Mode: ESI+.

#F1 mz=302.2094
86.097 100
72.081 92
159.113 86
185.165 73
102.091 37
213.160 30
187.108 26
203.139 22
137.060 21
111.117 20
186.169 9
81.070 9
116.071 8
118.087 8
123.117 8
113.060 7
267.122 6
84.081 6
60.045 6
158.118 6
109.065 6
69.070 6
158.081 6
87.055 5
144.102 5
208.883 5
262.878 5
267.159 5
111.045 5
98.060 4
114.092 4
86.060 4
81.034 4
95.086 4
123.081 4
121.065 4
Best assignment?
Ion C14H28N3O4+, likely [M+H]+ of C14H27N3O4; structure open. Likely class: Polypeptides. Observed at 55 s.
Annotated peaks: 60.045 C2H6NO+; 69.070 C5H9+; 72.081 C4H10N+; 81.034 C5H5O+; 81.070 C6H9+; 84.081 C5H10N+; 86.060 C4H8NO+; 86.097 C5H12N+; 87.055 C3H7N2O+; 95.086 C7H11+; 98.060 C5H8NO+; 102.091 C5H12NO+; 109.065 C7H9O+ loss of C7H19N3O3; 111.045 C6H7O2+ loss of C8H21N3O2; 111.117 C8H15+ loss of C6H13N3O4; 113.060 C6H9O2+ loss of C8H19N3O2; 114.092 C6H12NO+ loss of C8H16N2O3; 116.071 C5H10NO2+ loss of C9H18N2O2; 118.087 C5H12NO2+ loss of C9H16N2O2; 121.065 C8H9O+ loss of C6H19N3O3; 123.081 C8H11O+ loss of C6H17N3O3; 123.117 C9H15+ loss of C5H13N3O4; 137.060 C8H9O2+ loss of C6H19N3O2; 144.102 C7H14NO2+ loss of C7H14N2O2; 158.081 C7H12NO3+ loss of C7H16N2O; 158.118 C8H16NO2+ loss of C6H12N2O2; 159.113 C7H15N2O2+ loss of C7H13NO2; 185.165 C10H21N2O+ loss of C4H7NO3; 187.108 C8H15N2O3+ loss of C6H13NO; 203.139 C9H19N2O3+ loss of C5H9NO; 213.160 C11H21N2O2+ loss of C3H7NO2

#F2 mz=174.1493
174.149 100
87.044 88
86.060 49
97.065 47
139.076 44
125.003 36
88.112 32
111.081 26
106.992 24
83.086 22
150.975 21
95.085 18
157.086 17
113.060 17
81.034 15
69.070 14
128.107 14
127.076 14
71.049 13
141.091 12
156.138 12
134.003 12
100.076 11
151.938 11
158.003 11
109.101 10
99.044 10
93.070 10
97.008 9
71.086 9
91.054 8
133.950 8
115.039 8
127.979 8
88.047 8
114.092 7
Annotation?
Ion C9H20NO2+, likely [M+H]+ of C9H19NO2; structure open. Observed at 59 s.
Ranked candidates for C9H19NO2 [M+H]+: 4-(pentylamino)butanoic acid, CCCCCNCCCC(=O)O, p=0.12; none of these, p=0.88
Annotated peaks: 69.070 C5H9+ loss of C4H11NO2; 71.049 C4H7O+ loss of C5H13NO; 71.086 C5H11+ loss of C4H9NO2; 81.034 C5H5O+ loss of C4H15NO; 83.086 C6H11+ loss of C3H9NO2; 86.060 C4H8NO+ loss of C5H12O; 87.044 C4H7O2+ loss of C5H13N; 88.112 C5H14N+ loss of C4H6O2; 91.054 C7H7+ loss of C2H13NO2; 93.070 C7H9+ loss of C2H11NO2; 95.085 C7H11+ loss of C2H9NO2; 97.065 C6H9O+ loss of C3H11NO; 100.076 C5H10NO+ loss of C4H10O; 109.101 C8H13+ loss of CH7NO2; 111.081 C7H11O+ loss of C2H9NO; 114.092 C6H12NO+ loss of C3H8O; 128.107 C7H14NO+ loss of C2H6O; 156.138 C9H18NO+ loss of H2O; 174.149 C9H20NO2+ precursor

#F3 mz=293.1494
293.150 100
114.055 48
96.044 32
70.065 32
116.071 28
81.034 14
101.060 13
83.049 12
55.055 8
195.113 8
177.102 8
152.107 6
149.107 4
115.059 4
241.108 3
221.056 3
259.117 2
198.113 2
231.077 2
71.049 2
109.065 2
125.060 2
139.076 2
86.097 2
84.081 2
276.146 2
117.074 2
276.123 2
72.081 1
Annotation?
Formula C15H20N2O4 ([M+H]+), rings plus double bonds: 7. No structure assigned. Observed at 55 s.
Annotated peaks: 55.055 C4H7+; 70.065 C4H8N+; 71.049 C4H7O+; 81.034 C5H5O+; 83.049 C5H7O+; 96.044 C5H6NO+ loss of C10H15NO3; 101.060 C5H9O2+ loss of C10H12N2O2; 114.055 C5H8NO2+ loss of C10H13NO2; 116.071 C5H10NO2+ loss of C10H11NO2; 149.107 C9H13N2+ loss of C6H8O4; 152.107 C9H14NO+ loss of C6H7NO3; 177.102 C10H13N2O+ loss of C5H8O3; 195.113 C10H15N2O2+ loss of C5H6O2; 198.113 C10H16NO3+ loss of C5H5NO; 221.056 C10H9N2O4+ loss of C5H12; 231.077 C12H11N2O3+ loss of C3H10O; 293.150 C15H21N2O4+ precursor

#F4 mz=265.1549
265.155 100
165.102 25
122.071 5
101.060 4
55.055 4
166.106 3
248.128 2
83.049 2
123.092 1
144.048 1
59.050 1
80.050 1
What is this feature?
Ion formula C14H21N2O3+; adduct and structure open. Observed at 58 s.
Annotated peaks: 55.055 C4H7+; 83.049 C5H7O+ loss of C9H14N2O2; 101.060 C5H9O2+ loss of C9H12N2O; 123.092 C7H11N2+ loss of C7H10O3; 165.102 C9H13N2O+ loss of C5H8O2; 248.128 C14H18NO3+ loss of NH3; 265.155 C14H21N2O3+ precursor

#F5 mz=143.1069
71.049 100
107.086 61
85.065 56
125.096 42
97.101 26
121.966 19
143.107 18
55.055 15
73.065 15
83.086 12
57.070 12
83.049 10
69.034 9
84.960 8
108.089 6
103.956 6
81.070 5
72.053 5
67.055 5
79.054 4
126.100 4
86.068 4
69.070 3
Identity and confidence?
Ion formula C8H15O2+; adduct and structure open. Observed at 57 s.
Annotated peaks: 55.055 C4H7+ loss of C4H8O2; 57.070 C4H9+ loss of C4H6O2; 67.055 C5H7+ loss of C3H8O2; 69.034 C4H5O+ loss of C4H10O; 71.049 C4H7O+ loss of C4H8O; 73.065 C4H9O+ loss of C4H6O; 79.054 C6H7+ loss of C2H8O2; 81.070 C6H9+ loss of C2H6O2; 83.049 C5H7O+ loss of C3H8O; 83.086 C6H11+ loss of C2H4O2; 85.065 C5H9O+ loss of C3H6O; 97.101 C7H13+ loss of CH2O2; 107.086 C8H11+ loss of 2 H2O; 125.096 C8H13O+ loss of H2O; 143.107 C8H15O2+ precursor

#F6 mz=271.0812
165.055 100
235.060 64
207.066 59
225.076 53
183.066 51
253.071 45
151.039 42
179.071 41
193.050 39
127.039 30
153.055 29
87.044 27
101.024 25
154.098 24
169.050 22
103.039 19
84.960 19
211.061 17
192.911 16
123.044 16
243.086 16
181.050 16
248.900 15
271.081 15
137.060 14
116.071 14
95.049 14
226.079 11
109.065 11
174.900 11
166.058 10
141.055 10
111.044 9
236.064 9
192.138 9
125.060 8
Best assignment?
Ion C12H15O7+, likely [M+H]+ of C12H14O7; structure open. Observed at 58 s.
Annotated peaks: 87.044 C4H7O2+ loss of C8H8O5; 95.049 C6H7O+ loss of C6H8O6; 101.024 C4H5O3+ loss of C8H10O4; 103.039 C4H7O3+ loss of C8H8O4; 109.065 C7H9O+ loss of C5H6O6; 111.044 C6H7O2+ loss of C6H8O5; 123.044 C7H7O2+ loss of C5H8O5; 125.060 C7H9O2+ loss of C5H6O5; 127.039 C6H7O3+ loss of C6H8O4; 137.060 C8H9O2+ loss of C4H6O5; 141.055 C7H9O3+ loss of C5H6O4; 151.039 C8H7O3+ loss of C4H8O4; 153.055 C8H9O3+ loss of C4H6O4; 165.055 C9H9O3+ loss of C3H6O4; 169.050 C8H9O4+ loss of C4H6O3; 179.071 C10H11O3+ loss of C2H4O4; 181.050 C9H9O4+ loss of C3H6O3; 183.066 C9H11O4+ loss of C3H4O3; 193.050 C10H9O4+ loss of C2H6O3; 207.066 C11H11O4+ loss of CH2O2 + H2O; 211.061 C10H11O5+ loss of C2H4O2; 225.076 C11H13O5+ loss of CH2O2; 235.060 C12H11O5+ loss of 2 H2O; 243.086 C11H15O6+ loss of CO; 253.071 C12H13O6+ loss of H2O; 271.081 C12H15O7+ precursor

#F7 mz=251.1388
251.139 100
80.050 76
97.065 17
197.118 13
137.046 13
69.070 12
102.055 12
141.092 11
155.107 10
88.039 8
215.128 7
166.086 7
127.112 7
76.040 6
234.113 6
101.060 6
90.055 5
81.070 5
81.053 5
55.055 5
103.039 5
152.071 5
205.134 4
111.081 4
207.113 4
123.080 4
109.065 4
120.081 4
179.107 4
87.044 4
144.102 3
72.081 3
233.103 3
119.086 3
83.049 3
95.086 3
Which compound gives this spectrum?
Tentative composition C13H19N2O3+. Observed at 55 s.
Annotated peaks: 55.055 C4H7+ loss of C9H12N2O3; 69.070 C5H9+ loss of C8H10N2O3; 72.081 C4H10N+ loss of C9H9NO3; 76.040 C2H6NO2+ loss of C11H13NO; 80.050 C5H6N+ loss of C8H13NO3; 81.070 C6H9+ loss of C7H10N2O3; 87.044 C4H7O2+ loss of C9H12N2O; 88.039 C3H6NO2+ loss of C10H13NO; 90.055 C3H8NO2+ loss of C10H11NO; 97.065 C6H9O+ loss of C7H10N2O2; 101.060 C5H9O2+ loss of C8H10N2O; 102.055 C4H8NO2+ loss of C9H11NO; 103.039 C4H7O3+ loss of C9H12N2; 109.065 C7H9O+ loss of C6H10N2O2; 111.081 C7H11O+ loss of C6H8N2O2; 120.081 C8H10N+ loss of C5H9NO3; 123.080 C8H11O+ loss of C5H8N2O2; 127.112 C8H15O+ loss of C5H4N2O2; 141.092 C8H13O2+ loss of C5H6N2O; 144.102 C7H14NO2+ loss of C6H5NO; 152.071 C8H10NO2+ loss of C5H9NO; 155.107 C9H15O2+ loss of C4H4N2O; 166.086 C9H12NO2+ loss of C4H7NO; 179.107 C11H15O2+ loss of C2H4N2O; 197.118 C11H17O3+ loss of C2H2N2; 205.134 C12H17N2O+ loss of CH2O2; 207.113 C11H15N2O2+ loss of C2H4O; 234.113 C13H16NO3+ loss of NH3; 251.139 C13H19N2O3+ precursor

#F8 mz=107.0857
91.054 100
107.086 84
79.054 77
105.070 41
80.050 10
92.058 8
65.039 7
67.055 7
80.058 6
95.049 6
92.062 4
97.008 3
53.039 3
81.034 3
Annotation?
Ion formula C8H11+; adduct and structure open. Observed at 57 s.
Ranked candidates for C8H12O [M+H-H2O]+: 2,5-dimethylcyclohexa-2,4-dien-1-ol, CC1=CC=C(C)C(O)C1, p=0.07; 1,5-dimethylcyclohexa-2,4-dien-1-ol, CC1=CC=CC(C)(O)C1, p=0.06; 1,4-dimethylcyclohexa-2,4-dien-1-ol, CC1=CCC(C)(O)C=C1, p=0.05; none of these, p=0.82
Annotated peaks: 65.039 C5H5+ loss of C3H6; 67.055 C5H7+ loss of C3H4; 79.054 C6H7+ loss of C2H4; 91.054 C7H7+ loss of CH4; 107.086 C8H11+ precursor

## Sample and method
Sample origin: Homo sapiens
Acquired on: Q Exactive
Study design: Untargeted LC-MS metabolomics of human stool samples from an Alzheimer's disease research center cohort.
Material: stool
Title: U19 Stanford ADRC Samples
